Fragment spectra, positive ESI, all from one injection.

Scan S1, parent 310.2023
91.0542(4)
103.0540(4)
105.0695(8) "C8H9+"
120.0805(46) "C8H10N+"
131.0492(4) "C9H7O+"
132.0806(9) "C9H10N+"
166.0876(2)
174.1276(92) "C12H16N+"
191.0392(2)
220.1333(100) "C13H18NO2+ loss of C4H10O2"
ID: C17H28NO4+; most likely C17H27NO4 as [M+H]+. No structure assigned. Estimated probability 0.92. Retention time: 285 s.

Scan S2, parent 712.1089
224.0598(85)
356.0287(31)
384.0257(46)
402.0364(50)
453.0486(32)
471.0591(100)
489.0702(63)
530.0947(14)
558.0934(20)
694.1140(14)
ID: No confident match or formula. Retention time: 286 s.

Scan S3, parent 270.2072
67.0540(3)
69.0696(6) "C5H9+"
84.0806(16) "C5H10N+"
85.0645(8) "C5H9O+"
109.1010(3)
112.1119(7) "C7H14N+"
122.0962(3)
138.1278(6) "C9H16N+"
156.1019(100) "C8H14NO2+"
270.2075(14) "precursor"
ID: Ion formula C15H28NO3+; adduct and structure open. Estimated probability 1.00. Retention time: 289 s.

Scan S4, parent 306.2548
58.0650(6) "C3H8N+"
70.0650(100) "C4H8N+"
91.0543(7) "C7H7+"
94.0649(9) "C6H8N+"
108.0809(10) "C7H10N+"
112.0756(19) "C6H10NO+"
120.0810(7) "C8H10N+"
150.1280(20) "C10H16N+"
169.1340(12) "C9H17N2O+"
176.1439(54) "C12H18N+"
ID: C18H32N3O+ fits the precursor and fragments; [M+H]+ of C18H31N3O. Structure not assigned. Retention time: 289 s.

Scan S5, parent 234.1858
135.1045(2)
149.1201(2)
162.1280(10) "C11H16N+ loss of C4H8O"
163.1358(29) "C11H17N+•"
176.1074(3) "C11H14NO+ loss of C4H10"
176.1437(17) "C12H18N+ loss of C3H6O"
178.1595(3) "C12H20N+ loss of C3H4O"
188.1438(2) "C13H18N+ loss of C2H6O"
190.1230(14) "C12H16NO+ loss of C3H8"
234.1858(100) "precursor"
ID: C15H24NO+; most likely C15H23NO as [M+H]+. No structure assigned. Estimated probability 0.84. Retention time: 290 s.

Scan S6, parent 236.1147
56.0494(4)
57.0697(13) "C4H9+"
104.0705(4)
110.0347(5) "C4H4N3O+"
125.0456(3)
152.0569(3)
153.0409(4)
180.0518(100) "C6H6N5O2+ loss of C4H8"
181.0358(19)
236.1147(7) "precursor"
ID: Ion formula C10H14N5O2+; adduct and structure open. Estimated probability 0.99. Retention time: 290 s.

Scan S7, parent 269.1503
70.0649(100) "C4H8N+"
98.0963(40) "C6H12N+"
124.1121(32) "C8H14N+"
126.0912(11) "C7H12NO+"
126.1275(11) "C8H16N+"
144.1019(15) "C7H14NO2+"
152.1071(30) "C9H14NO+"
154.1227(62) "C9H16NO+"
241.1552(23) "C12H21N2O3+ loss of CO"
269.1508(42) "precursor"
ID: Ion formula C13H21N2O4+; adduct and structure open. Estimated probability 0.98. Retention time: 291 s.
Structure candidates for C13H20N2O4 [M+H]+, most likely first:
  CC1NC(=O)C2CCCN2C(=O)C(C(C)C)OC1=O: 23%
  CC1NC(=O)C(C(C)C)OC(=O)C2CCCN2C1=O (in silico): 8%
  other: 69%

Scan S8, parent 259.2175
58.0651(16) "C3H8N+"
91.0542(100) "C7H7+"
167.1547(21) "C10H19N2+ loss of C7H8"
207.8765(2)
225.8874(4)
259.2177(13) "precursor"
ID: Ion formula C17H27N2+; adduct and structure open. Estimated probability 0.99. Retention time: 294 s.

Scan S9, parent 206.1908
58.0651(22) "C3H8N+"
91.0542(100) "C7H7+"
114.1278(15) "C7H16N+ loss of C7H8"
206.1909(10) "precursor"
ID: C14H24N+; most likely C14H23N as [M+H]+. No structure assigned. Likely class: Benzene and substituted derivatives. Estimated probability 0.91. Retention time: 295 s.
Structure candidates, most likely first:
  N-benzylheptan-1-amine, CCCCCCCNCc1ccccc1 as [M+H]+: 6%
  benzyl-dimethyl-(3-methylbutyl)azanium, CC(C)CC[N+](C)(C)Cc1ccccc1 as [M]+: 3%
  Phenylpropylaminopentane, CCCNC(CCC)Cc1ccccc1 as [M+H]+: 3%
  other: 88%

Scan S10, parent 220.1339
55.0541(16) "C4H7+"
72.0806(9) "C4H10N+"
79.0540(14) "C6H7+"
91.0540(39) "C7H7+"
103.0540(33) "C8H7+"
105.0697(69) "C8H9+"
107.0489(13) "C7H7O+"
120.0806(81) "C8H10N+"
132.0807(35) "C9H10N+ loss of C4H8O2"
174.1279(100) "C12H16N+ loss of CH2O2"
ID: Ion formula C13H18NO2+; adduct and structure open. Likely class: Carboxylic acids and derivatives. Estimated probability 1.00. Retention time: 296 s.

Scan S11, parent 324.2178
84.0808(4) "C5H10N+"
91.0543(2)
103.0543(3)
105.0699(7) "C8H9+"
120.0808(29) "C8H10N+"
131.0489(3)
132.0808(5) "C9H10N+"
174.1279(96) "C12H16N+"
220.1334(100) "C13H18NO2+"
ID: C18H30NO4+; most likely C18H29NO4 as [M+H]+. No structure assigned. Likely class: Carboxylic acids and derivatives. Estimated probability 0.97. Retention time: 296 s.

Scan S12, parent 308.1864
84.0805(34) "C5H10N+"
146.0601(4)
160.0761(2)
188.1071(100) "C12H14NO+"
234.1132(17) "C13H16NO3+ loss of C4H10O"
290.1764(13)
308.1873(3) "precursor"
ID: C17H26NO4+; most likely C17H25NO4 as [M+H]+. No structure assigned. Estimated probability 0.73. Retention time: 298 s.

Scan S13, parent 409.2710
70.0649(9) "C4H8N+"
72.0805(10) "C4H10N+"
107.0489(15) "C7H7O+"
114.0911(63) "C6H12NO+"
126.1275(7) "C8H16N+"
131.1178(20) "C6H15N2O+"
177.0911(13) "C11H13O2+"
185.1650(100) "C10H21N2O+"
289.1921(8) "C17H25N2O2+"
409.2715(11) "precursor"
ID: Formula C22H36N2O5 ([M+H]+), rings plus double bonds: 6. No structure assigned. Retention time: 300 s.

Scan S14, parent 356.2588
91.0541(100) "C7H7+"
170.0634(6)
264.1969(25)
342.3844(6)
356.2612(19) "precursor"
ID: Ion formula C23H34NO2+; adduct and structure open. Estimated probability 0.98. Retention time: 300 s.

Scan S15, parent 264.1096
57.0700(19) "C4H9+"
122.0350(10) "C5H4N3O+"
137.0460(6) "C5H5N4O+"
162.0413(4) "C6H4N5O+"
164.0569(63) "C6H6N5O+"
165.0410(8) "C6H5N4O2+ loss of C5H9NO"
180.0518(41) "C6H6N5O2+ loss of C5H8O"
181.0359(8) "C6H5N4O3+ loss of C5H9N"
208.0468(100) "C7H6N5O3+ loss of C4H8"
264.1094(7) "precursor"
ID: C11H14N5O3+; most likely C11H13N5O3 as [M+H]+. No structure assigned. Likely class: Pteridines and derivatives. Estimated probability 1.00. Retention time: 300 s.

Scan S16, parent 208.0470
67.0289(15) "C3H3N2+"
84.9597(27)
119.0353(12) "C5H3N4+ loss of C2H3NO3"
120.0194(21)
122.0349(16) "C5H4N3O+ loss of C2H2N2O2"
137.0458(18) "C5H5N4O+ loss of C2HNO2"
162.0412(38) "C6H4N5O+ loss of CH2O2"
164.0570(28) "C6H6N5O+ loss of CO2"
180.0520(100) "C6H6N5O2+ loss of CO"
208.0473(37) "precursor"
ID: Formula C7H5N5O3, ion [M+H]+. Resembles Pterin-6-carboxylic acid (Nc1nc(=O)c2nc(C(=O)O)cnc2[nH]1) but not peak for peak; possibly an isomer. Class: Organoheterocyclic compounds / Pteridines and derivatives. May be an in-source fragment of S15. Retention time: 301 s.

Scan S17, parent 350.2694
91.0542(100) "C7H7+"
242.2116(3)
258.2066(22) "C14H28NO3+ loss of C7H8"
350.2693(31) "precursor"
ID: Ion formula C21H36NO3+; adduct and structure open. Estimated probability 1.00. Retention time: 308 s.

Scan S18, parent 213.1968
55.0542(5) "C4H7+"
58.0651(3) "C3H8N+"
72.0805(6) "C4H10N+"
99.0914(14) "C5H11N2+"
123.0914(6)
128.0942(5)
137.1075(4)
170.1529(3) "C10H20NO+ loss of C2H5N"
195.1857(15) "C12H23N2+ loss of H2O"
213.1964(100) "precursor"
ID: C12H25N2O+; most likely C12H24N2O as [M+H]+. No structure assigned. Estimated probability 0.72. Retention time: 315 s.

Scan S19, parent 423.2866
84.0805(7) "C5H10N+"
86.0961(14) "C5H12N+"
107.0489(11) "C7H7O+"
128.1068(18) "C7H14NO+"
140.1431(8) "C9H18N+"
145.1334(21) "C7H17N2O+"
177.0911(12) "C11H13O2+"
199.1806(100) "C11H23N2O+"
303.2075(9) "C18H27N2O2+"
423.2870(11) "precursor"
ID: Ion formula C23H39N2O5+; adduct and structure open. Estimated probability 0.97. Retention time: 316 s.

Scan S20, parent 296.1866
72.0807(8) "C4H10N+"
107.0493(9) "C7H7O+"
131.0858(5) "C10H11+"
133.0523(7)
134.0602(22) "C8H8NO+"
159.0805(13) "C11H11O+"
176.1072(100) "C11H14NO+"
187.0760(6)
205.0864(10)
278.1765(6)
ID: C16H26NO4+; most likely C16H25NO4 as [M+H]+. No structure assigned. Estimated probability 0.96. Retention time: 319 s.

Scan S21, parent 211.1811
55.0542(6) "C4H7+"
57.0699(100) "C4H9+"
70.0651(11) "C4H8N+"
86.0964(6) "C5H12N+"
91.0542(5) "C7H7+"
98.0599(3)
119.9564(2)
125.1075(14) "C7H13N2+ loss of C5H10O"
138.1281(3)
211.1815(9) "precursor"
ID: C12H23N2O+; most likely C12H22N2O as [M+H]+. No structure assigned. Estimated probability 0.90. Retention time: 319 s.

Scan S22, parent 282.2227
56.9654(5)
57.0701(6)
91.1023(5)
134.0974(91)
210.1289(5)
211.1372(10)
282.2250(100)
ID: Unassigned. Retention time: 325 s.

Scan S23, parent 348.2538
91.0542(100) "C7H7+"
119.0744(2)
136.0621(3)
138.1277(3)
180.1751(7) "C12H22N+"
256.1918(27)
348.2548(22) "precursor"
ID: C21H34NO3+; most likely C21H34NO3 as [M]+. No structure assigned. Likely class: Benzene and substituted derivatives. Estimated probability 0.91. Retention time: 329 s.

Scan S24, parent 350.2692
91.0538(100) "C7H7+"
196.2058(2)
198.1851(3)
258.2062(22) "C14H28NO3+ loss of C7H8"
350.2691(34) "precursor"
ID: Ion formula C21H36NO3+; adduct and structure open. Estimated probability 1.00. Retention time: 329 s.

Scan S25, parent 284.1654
57.0698(5) "C4H9+"
79.0541(18) "C6H7+"
91.0543(7) "C7H7+"
103.0542(72) "C8H7+"
107.0491(34) "C7H7O+"
131.0493(26) "C9H7O+"
136.0998(21)
136.1122(100) "C9H14N+"
137.1071(7)
284.1660(37) "precursor"
ID: Ion formula C18H22NO2+; adduct and structure open. Estimated probability 1.00. Retention time: 331 s.

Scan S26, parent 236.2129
56.0493(20) "C3H6N+"
72.0806(46) "C4H10N+"
104.0704(11)
105.0729(5)
122.0839(3)
123.0915(45) "C7H11N2+"
133.1048(7)
165.1386(100) "C10H17N2+ loss of C4H9N"
177.1385(14) "C11H17N2+ loss of C3H9N"
219.1858(11) "C14H23N2+ loss of NH3"
ID: C14H26N3+; most likely C14H25N3 as [M+H]+. No structure assigned. Estimated probability 0.94. Retention time: 332 s.

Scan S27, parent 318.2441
58.0651(29) "C3H8N+"
91.0542(100) "C7H7+"
226.1811(35) "C13H24NO2+ loss of C7H8"
318.2444(24) "precursor"
ID: Ion formula C20H32NO2+; adduct and structure open. Estimated probability 1.00. Retention time: 335 s.

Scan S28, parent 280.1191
88.0392(27) "C3H6NO2+"
121.0285(35) "C7H5O2+"
122.0601(19) "C7H8NO+"
133.0529(4)
150.0551(100) "C8H8NO2+"
160.0394(8) "C9H6NO2+"
192.0661(4) "C10H10NO3+ loss of C4H8O2"
210.0767(26) "C10H12NO4+ loss of C4H6O"
220.0608(4) "C11H10NO4+ loss of C3H8O"
248.0921(7) "C13H14NO4+ loss of CH4O"
ID: C14H18NO5+; most likely C14H17NO5 as [M+H]+. No structure assigned. Estimated probability 0.91. Retention time: 336 s.

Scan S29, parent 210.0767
67.0542(4) "C5H7+"
88.0393(37) "C3H6NO2+"
95.0490(22) "C6H7O+"
121.0284(26) "C7H5O2+ loss of C3H7NO2"
122.0601(58) "C7H8NO+ loss of C3H4O3"
133.0524(10)
137.0598(5) "C8H9O2+ loss of C2H3NO2"
150.0552(100) "C8H8NO2+ loss of C2H4O2"
160.0391(6) "C9H6NO2+ loss of CH6O2"
174.2112(4)
ID: Ion formula C10H12NO4+; adduct and structure open. Estimated probability 0.99. Retention time: 337 s.

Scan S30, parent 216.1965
55.0543(3)
57.0698(96) "C4H9+"
72.0807(100) "C4H10N+"
73.0281(7) "C3H5O2+"
90.0912(15) "C4H12NO+"
128.1071(3)
133.9298(3)
151.9402(4)
171.1384(27) "C10H19O2+ loss of C2H7N"
216.1958(3) "precursor"
ID: Ion formula C12H26NO2+; adduct and structure open. Estimated probability 1.00. Retention time: 339 s.

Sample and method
Organism: Escherichia coli
Instrument: Orbitrap ID-X
Study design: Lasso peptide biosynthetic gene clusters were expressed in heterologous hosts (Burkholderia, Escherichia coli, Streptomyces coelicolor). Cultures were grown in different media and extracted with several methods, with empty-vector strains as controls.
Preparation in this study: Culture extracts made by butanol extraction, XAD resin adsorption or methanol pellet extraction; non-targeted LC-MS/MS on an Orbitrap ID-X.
Sample: genotype: empty vector control; method: Orbitrap ID-X LC-MS/MS; extract: butanol
Project: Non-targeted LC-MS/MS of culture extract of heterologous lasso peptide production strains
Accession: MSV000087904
